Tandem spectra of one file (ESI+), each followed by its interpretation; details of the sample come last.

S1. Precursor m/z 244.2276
other peaks (below 25%): 57.0701 [C4H9+ loss of C10H21NO2],69.0699 [C5H9+ loss of C9H21NO2],71.0856 [C5H11+ loss of C9H19NO2],81.0700,83.0856 [C6H11+ loss of C8H19NO2],85.1013 [C6H13+ loss of C8H17NO2],95.0858 [C7H11+ loss of C7H19NO2],97.1014,99.0807,107.0856,109.1014 [C8H13+ loss of C6H17NO2],121.1013,123.1169 [C9H15+ loss of C5H15NO2],135.1167,149.1325 [C11H17+ loss of C3H13NO2],151.1482 [C11H19+ loss of C3H11NO2],167.1068,169.0859,183.1743,191.1792 [C14H23+ loss of 2 H2O + NH3],226.1811,226.2164 [C14H28NO+ loss of H2O],244.2272 [precursor]
main peaks (above 25% of base peak): 62.0602 [C2H8NO+ loss of C12H22O],227.2006 [C14H27O2+ loss of NH3]
Annotation?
[M+H]+ of NAE 12:0, C14H29NO2 (rule-based lipid annotation). The spectrum gives chain length, not branching or attachment site. Elutes at 8.4 min.

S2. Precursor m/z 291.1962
other peaks (below 25%): 69.0699 [C5H9+],81.0700 [C6H9+],83.0856 [C6H11+],93.0702 [C7H9+ loss of C11H18O3],107.0858 [C8H11+ loss of C10H16O3],109.0650 [C7H9O+ loss of C11H18O2],109.1015 [C8H13+ loss of C10H14O3],119.0856 [C9H11+ loss of C9H16O3],121.1013,123.0806,123.1171 [C9H15+ loss of C9H12O3],133.1013 [C10H13+ loss of C8H14O3],135.0804 [C9H11O+ loss of C9H16O2],135.1165 [C10H15+ loss of C8H12O3],145.1011 [C11H13+ loss of C7H14O3],147.1172 [C11H15+ loss of C7H12O3],149.1326 [C11H17+ loss of C7H10O3],151.0755 [C9H11O2+ loss of C9H16O],161.0959 [C11H13O+ loss of C7H14O2],163.1117 [C11H15O+ loss of C7H12O2],233.1533 [C15H21O2+ loss of C3H6O],245.1897 [C17H25O+ loss of CH2O2],255.1743 [C18H23O+ loss of 2 H2O],263.2007 [C17H27O2+ loss of CO]
main peaks (above 25% of base peak): 95.0858 [C7H11+ loss of C11H16O3],191.1429 [C13H19O+ loss of C5H8O2],273.1850 [C18H25O2+ loss of H2O],291.1957 [precursor]
What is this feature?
Composition C18H27O3+; not identified further. Elutes at 8.6 min.

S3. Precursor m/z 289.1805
other peaks (below 25%): 69.0699,81.0700,95.0858,106.0865,107.0850,109.0647,109.1015,119.0857,121.1011,123.0805,133.1010,135.0803 [C9H11O+ loss of C9H14O2],145.1011,159.1167,161.1323,163.1117,173.1321,177.1273 [C12H17O+ loss of C6H8O2],189.1267,192.1506,222.1575,229.1584,231.1382,243.1744 [C17H23O+ loss of CH2O2],261.1850 [C17H25O2+ loss of CO],271.1684 [C18H23O2+ loss of H2O]
main peaks (above 25% of base peak): 191.1428 [C13H19O+ loss of C5H6O2],289.1800 [precursor]
Annotation?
Composition C18H25O3+; not identified further. Elutes at 8.4 min.

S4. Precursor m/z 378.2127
other peaks (below 25%): 55.0181 [C3H3O+],67.0543 [C5H7+],69.0336 [C4H5O+],69.0699 [C5H9+],73.0649 [C4H9O+],79.0544 [C6H7+],83.0493 [C5H7O+],85.0285 [C4H5O2+],87.0443 [C4H7O2+],95.0494 [C6H7O+],95.0858 [C7H11+],111.0807 [C7H11O+],131.0703 [C6H11O3+],196.2059 [C13H26N+ loss of C4H6O8]
main peaks (above 25% of base peak): 55.0545 [C4H7+],57.0337 [C3H5O+],59.0494 [C3H7O+],71.0492 [C4H7O+],85.0650 [C5H9O+],97.0651 [C6H9O+],99.0444 [C5H7O2+],101.0601 [C5H9O2+],113.0600 [C6H9O2+],115.0756 [C6H11O2+],123.0806,141.0909 [C8H13O2+],142.0990,378.2126 [precursor]
What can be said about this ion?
Composition C17H32NO8+; not identified further. Elutes at 8.6 min.

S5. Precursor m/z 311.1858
other peaks (below 25%): 69.0699 [C5H9+],81.0700 [C6H9+],83.0856 [C6H11+],93.0701 [C7H9+],97.0651 [C6H9O+],99.0443 [C5H7O2+],107.0858 [C8H11+],119.0857 [C9H11+ loss of C8H16O5],121.1012,123.1168 [C9H15+ loss of C8H12O5],125.0961 [C8H13O+ loss of C9H14O4],135.1167 [C10H15+ loss of C7H12O5],149.1322 [C11H17+ loss of C6H10O5],185.1171 [C10H17O3+ loss of C7H10O2],211.1688 [C13H23O2+ loss of C4H4O3],265.1801 [C16H25O3+ loss of CH2O2],275.2007
main peaks (above 25% of base peak): 57.0701 [C4H9+],71.0855 [C5H11+],95.0857 [C7H11+],99.0807 [C6H11O+],101.0237 [C4H5O3+],109.1014 [C8H13+],123.0805,137.0959 [C9H13O+ loss of C8H14O4],155.1066 [C9H15O2+ loss of C8H12O3],167.1065 [C10H15O2+ loss of C7H12O3],293.2112
Identity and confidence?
Ion formula probably C17H27O5+. Elutes at 8.4 min.

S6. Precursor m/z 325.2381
other peaks (below 25%): 57.0701 [C4H9+],111.0444 [C6H7O2+],111.0806 [C7H11O+],113.0599 [C6H9O2+],139.1115 [C9H15O+ loss of C10H18O3]
main peaks (above 25% of base peak): 69.0699 [C5H9+],81.0700 [C6H9+],83.0856 [C6H11+],93.0702 [C7H9+],95.0857 [C7H11+],97.0651 [C6H9O+],97.1014 [C7H13+],107.0858 [C8H11+],109.0649 [C7H9O+],109.1014 [C8H13+],119.0858 [C9H11+],121.1013,123.0805,123.1169 [C9H15+],125.0962 [C8H13O+],133.1012 [C10H13+ loss of C9H20O4],135.1167 [C10H15+ loss of C9H18O4],137.0959 [C9H13O+ loss of C10H20O3],151.1119 [C10H15O+ loss of C9H18O3],261.2214 [C18H29O+ loss of CH2O2 + H2O],279.2325 [C18H31O2+ loss of CH2O2],289.2173 [C19H29O2+ loss of 2 H2O],307.2272 [C19H31O3+ loss of H2O]
Identity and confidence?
Composition C19H33O4+; not identified further. Elutes at 8.6 min.

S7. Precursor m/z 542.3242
other peaks (below 25%): 60.0810 [C3H10N+],86.0966 [C5H12N+],124.9999 [C2H6O4P+],524.3135 [C28H47NO6P+ loss of H2O],542.3236 [precursor]
main peaks (above 25% of base peak): 104.1073 [C5H14NO+],184.0732 [C5H15NO4P+]
What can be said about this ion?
Lipid: LPC 20:5 (C28H48NO7P, [M+H]+). Elutes at 8.3 min.

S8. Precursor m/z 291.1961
other peaks (below 25%): 69.0699 [C5H9+],83.0856 [C6H11+],93.0701 [C7H9+ loss of C11H18O3],105.0701 [C8H9+ loss of C10H18O3],107.0858 [C8H11+ loss of C10H16O3],109.0650 [C7H9O+ loss of C11H18O2],109.1014 [C8H13+ loss of C10H14O3],121.1013,123.0807,131.0854 [C10H11+ loss of C8H16O3],133.1012 [C10H13+ loss of C8H14O3],135.0804 [C9H11O+ loss of C9H16O2],135.1168 [C10H15+ loss of C8H12O3],145.1012 [C11H13+ loss of C7H14O3],147.0805 [C10H11O+ loss of C8H16O2],149.0962 [C10H13O+ loss of C8H14O2],159.1167 [C12H15+ loss of C6H12O3],161.0962 [C11H13O+ loss of C7H14O2],163.1117 [C11H15O+ loss of C7H12O2],175.1119 [C12H15O+ loss of C6H12O2],231.1387 [C15H19O2+ loss of C3H8O],245.1899 [C17H25O+ loss of CH2O2],255.1744 [C18H23O+ loss of 2 H2O]
main peaks (above 25% of base peak): 81.0700 [C6H9+],95.0858 [C7H11+ loss of C11H16O3],119.0856 [C9H11+ loss of C9H16O3],273.1850 [C18H25O2+ loss of H2O],291.1955 [precursor]
Annotation?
Composition C18H27O3+; not identified further. Elutes at 8.5 min.

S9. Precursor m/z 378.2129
other peaks (below 25%): 55.0181 [C3H3O+],67.0542 [C5H7+],69.0334 [C4H5O+],69.0698 [C5H9+],79.0543 [C6H7+],81.0700 [C6H9+],87.0443 [C4H7O2+],95.0494 [C6H7O+],109.0651 [C7H9O+],109.1013 [C8H13+],115.0755 [C6H11O2+],121.1012,131.0702 [C6H11O3+],141.0908 [C8H13O2+],378.2135 [precursor]
main peaks (above 25% of base peak): 55.0545 [C4H7+],57.0337 [C3H5O+],59.0493 [C3H7O+],71.0492 [C4H7O+],73.0649 [C4H9O+],85.0649 [C5H9O+],95.0858 [C7H11+],97.0651 [C6H9O+],99.0443 [C5H7O2+],101.0602 [C5H9O2+],111.0807 [C7H11O+],113.0600 [C6H9O2+],123.0805
What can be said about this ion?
Composition C17H32NO8+; not identified further. Elutes at 8.4 min.
Candidates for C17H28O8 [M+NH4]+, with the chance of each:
  C(OCC(COCC1CO1)(COCC1CO1)COCC1CO1)C1CO1 23%
  other 77%

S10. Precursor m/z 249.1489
other peaks (below 25%): 69.0698 [C5H9+ loss of C10H12O3],81.0700 [C6H9+ loss of C9H12O3],83.0857 [C6H11+ loss of C9H10O3],93.0701 [C7H9+ loss of C8H12O3],95.0857 [C7H11+ loss of C8H10O3],107.0859 [C8H11+ loss of C7H10O3],109.0650 [C7H9O+ loss of C8H12O2],109.1014 [C8H13+ loss of C7H8O3],113.0236 [C5H5O3+ loss of C10H16],119.0856 [C9H11+ loss of C6H10O3],121.1013,123.0805,133.1011 [C10H13+ loss of C5H8O3],135.1169 [C10H15+ loss of C5H6O3],137.1323 [C10H17+ loss of C5H4O3],147.1168 [C11H15+ loss of C4H6O3],161.1326 [C12H17+ loss of C3H4O3],175.0752 [C11H11O2+ loss of C4H10O],189.1273 [C13H17O+ loss of C2H4O2],189.1638,191.1427 [C13H19O+ loss of C2H2O2],193.0856 [C11H13O3+ loss of C4H8],203.1431 [C14H19O+ loss of CH2O2],213.1274 [C15H17O+ loss of 2 H2O],231.1714
main peaks (above 25% of base peak): 179.0701 [C10H11O3+ loss of C5H10],231.1381 [C15H19O2+ loss of H2O],249.1487 [precursor]
Annotation?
Likely formula C15H20O3 ([M+H]+, ion C15H21O3+). Elutes at 8.4 min.

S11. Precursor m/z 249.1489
other peaks (below 25%): 69.0699,81.0700 [C6H9+ loss of C9H12O3],83.0856,95.0857 [C7H11+ loss of C8H10O3],107.0858,109.1014,111.0443,113.0235 [C5H5O3+ loss of C10H16],119.0856,121.1012,123.0805,133.1011,137.0596,137.1323 [C10H17+ loss of C5H4O3],151.0753,161.0595,161.1324,175.0751 [C11H11O2+ loss of C4H10O],185.1322,189.0911,189.1271 [C13H17O+ loss of C2H4O2],193.0857 [C11H13O3+ loss of C4H8],203.1431 [C14H19O+ loss of CH2O2],213.1273 [C15H17O+ loss of 2 H2O]
main peaks (above 25% of base peak): 179.0701 [C10H11O3+ loss of C5H10],231.1380 [C15H19O2+ loss of H2O],249.1485 [precursor]
Annotation?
Likely formula C15H20O3 ([M+H]+, ion C15H21O3+). Elutes at 8.3 min.

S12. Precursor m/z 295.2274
other peaks (below 25%): 57.0701 [C4H9+],67.0543 [C5H7+],69.0698 [C5H9+],71.0856 [C5H11+],83.0856 [C6H11+],93.0701 [C7H9+],95.0493 [C6H7O+],97.0651 [C6H9O+ loss of C12H22O2],99.0444 [C5H7O2+ loss of C13H24O],99.0808 [C6H11O+ loss of C12H20O2],119.0857 [C9H11+ loss of C9H20O3],123.1169 [C9H15+ loss of C9H16O3],133.1011 [C10H13+ loss of C8H18O3],135.1167 [C10H15+ loss of C8H16O3],137.0960 [C9H13O+ loss of C9H18O2],147.1169 [C11H15+ loss of C7H16O3],149.1323 [C11H17+ loss of C7H14O3],249.2219 [C17H29O+ loss of CH2O2],259.2059 [C18H27O+ loss of 2 H2O],277.1808
main peaks (above 25% of base peak): 81.0700 [C6H9+],95.0858 [C7H11+],107.0858 [C8H11+ loss of C10H20O3],109.1014 [C8H13+ loss of C10H18O3],121.1013,123.0806,277.2162 [C18H29O2+ loss of H2O],295.2267 [precursor]
Identity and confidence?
Composition C18H31O3+; not identified further. Elutes at 8.6 min.

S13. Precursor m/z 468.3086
other peaks (below 25%): 60.0810 [C3H10N+],86.0966 [C5H12N+],95.0858,97.0652,101.0599,124.9999 [C2H6O4P+],285.2428,450.2977 [C22H45NO6P+ loss of H2O]
main peaks (above 25% of base peak): 104.1073 [C5H14NO+],184.0732 [C5H15NO4P+],468.3083 [precursor]
What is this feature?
Fragments are those of a lysophosphatidylcholine. Mass fits LPC 14:0, C22H46NO7P, as [M+H]+. Elutes at 8.3 min.

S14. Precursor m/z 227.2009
other peaks (below 25%): 55.0544 [C4H7+ loss of C10H20O2],57.0701 [C4H9+ loss of C10H18O2],67.0543 [C5H7+ loss of C9H20O2],71.0856 [C5H11+ loss of C9H16O2],85.0649 [C5H9O+ loss of C9H18O],93.0701 [C7H9+ loss of C7H18O2],97.1015 [C7H13+ loss of C7H14O2],99.0807 [C6H11O+ loss of C8H16O],111.1171 [C8H15+ loss of C6H12O2],123.0806,125.0961 [C8H13O+ loss of C6H14O],127.1118 [C8H15O+ loss of C6H12O],139.1117 [C9H15O+ loss of C5H12O],186.1852,209.1521,227.2000 [precursor]
main peaks (above 25% of base peak): 69.0699 [C5H9+ loss of C9H18O2],81.0700 [C6H9+ loss of C8H18O2],83.0856 [C6H11+ loss of C8H16O2],95.0858 [C7H11+ loss of C7H16O2],107.0858 [C8H11+ loss of C6H16O2],109.1014 [C8H13+ loss of C6H14O2],121.1013,123.1169 [C9H15+ loss of C5H12O2],135.1167,149.1325 [C11H17+ loss of C3H10O2],151.1481 [C11H19+ loss of C3H8O2],191.1792 [C14H23+ loss of 2 H2O]
Identity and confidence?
Composition C14H27O2+; not identified further. Elutes at 8.4 min.

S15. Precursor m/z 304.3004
other peaks (below 25%): 58.0653 [C3H8N+],69.0698,81.0701 [C6H9+],85.0648,95.0857 [C7H11+],97.0651,99.0442,101.0600,107.0856,109.0652,109.1011 [C8H13+ loss of C13H25N],111.0444,111.0806,113.0598,121.1013,123.0806,127.0753,139.1117,167.1063,167.1430,169.0858,185.1172,212.2371 [C14H30N+ loss of C7H8],241.1425,251.1282,286.1840
main peaks (above 25% of base peak): 91.0544 [C7H7+],304.3000 [precursor]
What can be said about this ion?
Benzododecinium, CCCCCCCCCCCC[N+](C)(C)Cc1ccccc1 or a close isomer (C21H38N, [M]+). Elutes at 8.4 min.
Candidates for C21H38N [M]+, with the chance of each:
  Benzododecinium, CCCCCCCCCCCC[N+](C)(C)Cc1ccccc1 91%
  other 9%

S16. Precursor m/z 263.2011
other peaks (below 25%): 67.0543 [C5H7+ loss of C12H20O2],69.0698 [C5H9+ loss of C12H18O2],81.0700 [C6H9+ loss of C11H18O2],93.0702 [C7H9+ loss of C10H18O2],105.0702 [C8H9+ loss of C9H18O2],107.0859 [C8H11+ loss of C9H16O2],109.0652 [C7H9O+ loss of C10H18O],119.0857 [C9H11+ loss of C8H16O2],121.1014,123.0806,123.1170 [C9H15+ loss of C8H12O2],133.1013 [C10H13+ loss of C7H14O2],135.1168 [C10H15+ loss of C7H12O2],137.0959 [C9H13O+ loss of C8H14O],147.1170 [C11H15+ loss of C6H12O2],149.1322 [C11H17+ loss of C6H10O2],151.1119 [C10H15O+ loss of C7H12O],161.1327 [C12H17+ loss of C5H10O2],165.1275 [C11H17O+ loss of C6H10O],179.1428 [C12H19O+ loss of C5H8O],217.1952 [C16H25+ loss of CH2O2],227.1796 [C17H23+ loss of 2 H2O],245.1536,245.1900 [C17H25O+ loss of H2O]
main peaks (above 25% of base peak): 95.0858 [C7H11+ loss of C10H16O2],109.1015 [C8H13+ loss of C9H14O2],235.2059 [C16H27O+ loss of CO],263.2008 [precursor]
Best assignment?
Composition C17H27O2+; not identified further. Elutes at 8.5 min.

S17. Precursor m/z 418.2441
other peaks (below 25%): 55.0545 [C4H7+],69.0699 [C5H9+],81.0700 [C6H9+],83.0492 [C5H7O+],83.0855 [C6H11+],93.0702 [C7H9+],95.0859 [C7H11+],97.0651 [C6H9O+],99.0444 [C5H7O2+],99.0808 [C6H11O+],101.0601 [C5H9O2+],107.0856 [C8H11+],109.0650 [C7H9O+],109.1014 [C8H13+],111.0807 [C7H11O+],113.0600 [C6H9O2+],115.0755 [C6H11O2+],121.1015,123.0806,125.0963 [C8H13O+],129.0547 [C6H9O3+],137.0960 [C9H13O+],183.1015 [C10H15O3+],255.1591 [C14H23O4+ loss of C6H13NO4],273.1695 [C14H25O5+ loss of C6H11NO3]
main peaks (above 25% of base peak): 111.0443 [C6H7O2+],201.1120 [C10H17O4+],401.2171 [C20H33O8+ loss of NH3]
Best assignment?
Composition C20H36NO8+; not identified further. Elutes at 8.5 min.

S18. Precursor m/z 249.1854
other peaks (below 25%): 59.0493 [C3H7O+ loss of C13H18O],69.0699 [C5H9+ loss of C11H16O2],81.0700 [C6H9+ loss of C10H16O2],93.0701 [C7H9+ loss of C9H16O2],95.0857 [C7H11+ loss of C9H14O2],107.0858 [C8H11+ loss of C8H14O2],109.1014 [C8H13+ loss of C8H12O2],119.0856 [C9H11+ loss of C7H14O2],121.1013,123.1169 [C9H15+ loss of C7H10O2],133.1011 [C10H13+ loss of C6H12O2],135.1167 [C10H15+ loss of C6H10O2],147.1168 [C11H15+ loss of C5H10O2],149.1325 [C11H17+ loss of C5H8O2],161.1324 [C12H17+ loss of C4H8O2],163.1481 [C12H19+ loss of C4H6O2],165.1273 [C11H17O+ loss of C5H8O],171.1167 [C13H15+ loss of C3H10O2],173.1324 [C13H17+ loss of C3H8O2],177.1636 [C13H21+ loss of C3H4O2],189.1636 [C14H21+ loss of C2H4O2],203.1794 [C15H23+ loss of CH2O2],207.1743 [C14H23O+ loss of C2H2O],221.1901 [C15H25O+ loss of CO],231.1395,231.1744 [C16H23O+ loss of H2O]
main peaks (above 25% of base peak): 213.1637 [C16H21+ loss of 2 H2O],249.1849 [precursor]
Best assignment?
Composition C16H25O2+; not identified further. Elutes at 8.6 min.

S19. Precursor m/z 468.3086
other peaks (below 25%): 55.0543,60.0810 [C3H10N+],67.0542,69.0697,81.0701 [C6H9+],86.0965 [C5H12N+],93.0698,95.0857 [C7H11+],97.0652 [C6H9O+],99.0443 [C5H7O2+],101.0602 [C5H9O2+],107.0858 [C8H11+],109.0652,109.1015 [C8H13+],111.0805,113.0601 [C6H9O2+],115.0754,119.0855,121.1012,123.0805,123.1167,124.9999 [C2H6O4P+],127.1116,285.2423,450.2979 [C22H45NO6P+ loss of H2O]
main peaks (above 25% of base peak): 104.1073 [C5H14NO+],184.0732 [C5H15NO4P+],468.3093 [precursor]
What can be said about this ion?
Fragments are those of a lysophosphatidylcholine. Mass fits LPC 14:0, C22H46NO7P, as [M+H]+. Elutes at 8.4 min.

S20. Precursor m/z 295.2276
other peaks (below 25%): 57.0701 [C4H9+],67.0542 [C5H7+],85.0649 [C5H9O+],97.1015 [C7H13+ loss of C11H18O3],99.0443 [C5H7O2+ loss of C13H24O],99.0808 [C6H11O+ loss of C12H20O2],123.1169 [C9H15+ loss of C9H16O3],125.0961 [C8H13O+ loss of C10H18O2],133.1010 [C10H13+ loss of C8H18O3],137.0959 [C9H13O+ loss of C9H18O2],147.1166 [C11H15+ loss of C7H16O3],193.1224 [C12H17O2+ loss of C6H14O]
main peaks (above 25% of base peak): 69.0699 [C5H9+],81.0700 [C6H9+],83.0856 [C6H11+],93.0701 [C7H9+],95.0857 [C7H11+],97.0651 [C6H9O+ loss of C12H22O2],107.0858 [C8H11+ loss of C10H20O3],109.1014 [C8H13+ loss of C10H18O3],119.0856 [C9H11+ loss of C9H20O3],121.1012,123.0805,135.1167 [C10H15+ loss of C8H16O3],149.1326 [C11H17+ loss of C7H14O3],277.1794,277.2153 [C18H29O2+ loss of H2O],295.2260 [precursor]
Annotation?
Composition C18H31O3+; not identified further. Elutes at 8.4 min.

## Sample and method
Source given for the study: environmental samples
MS platform: Q Exactive
This injection: material: surface seawater dissolved organic matter; extract: solid phase extraction (PPL); method: positive mode, MS2 DDA, Q Exactive; setting: pier surface seawater
Title: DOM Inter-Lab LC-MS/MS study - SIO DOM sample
